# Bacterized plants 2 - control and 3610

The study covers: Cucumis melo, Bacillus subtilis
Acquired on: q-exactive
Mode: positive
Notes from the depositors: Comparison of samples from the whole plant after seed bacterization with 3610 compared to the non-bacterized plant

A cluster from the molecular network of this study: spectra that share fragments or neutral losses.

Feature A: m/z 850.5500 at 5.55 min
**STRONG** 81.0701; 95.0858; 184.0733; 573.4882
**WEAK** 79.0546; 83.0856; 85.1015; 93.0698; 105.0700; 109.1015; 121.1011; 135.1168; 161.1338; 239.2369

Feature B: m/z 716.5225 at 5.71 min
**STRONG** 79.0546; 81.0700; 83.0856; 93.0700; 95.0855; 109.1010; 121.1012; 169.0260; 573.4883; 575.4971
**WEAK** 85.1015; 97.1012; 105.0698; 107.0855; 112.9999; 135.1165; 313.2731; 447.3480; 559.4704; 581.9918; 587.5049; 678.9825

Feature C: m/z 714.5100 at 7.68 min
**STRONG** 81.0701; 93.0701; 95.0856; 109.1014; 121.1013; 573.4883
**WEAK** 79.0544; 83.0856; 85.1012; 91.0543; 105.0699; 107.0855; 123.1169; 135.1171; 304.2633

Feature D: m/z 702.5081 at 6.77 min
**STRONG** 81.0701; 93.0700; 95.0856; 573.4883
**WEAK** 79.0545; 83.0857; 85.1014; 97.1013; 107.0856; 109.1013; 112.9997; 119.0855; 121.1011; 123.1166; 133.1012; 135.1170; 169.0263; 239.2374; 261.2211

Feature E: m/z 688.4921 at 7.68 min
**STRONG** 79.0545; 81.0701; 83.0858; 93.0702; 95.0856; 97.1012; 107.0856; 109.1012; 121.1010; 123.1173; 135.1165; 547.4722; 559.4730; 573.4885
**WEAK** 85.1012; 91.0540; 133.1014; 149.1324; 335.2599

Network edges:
C vs D: delta m/z 12.0019, +C
A vs C: delta m/z 136.0400, +C4H8O5
B vs D: delta m/z 14.0144, +CH2
D vs E: delta m/z 14.0161, +CH2

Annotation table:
C: PE 34:3, C39H72NO8P, [M+H]+; phosphatidylethanolamine by its class-specific fragments.
D: Ion formula C38H73NO8P+; adduct and structure open.
A: C43H81NO13P+; most likely C43H77O13P as [M+NH4]+. No structure assigned. Class: Glycerophospholipids.
B: Ion formula C39H75NO8P+; adduct and structure open.
E: Lipid: PE 32:2 (C37H70NO8P, [M+H]+). Only the total of carbons and double bonds is known.
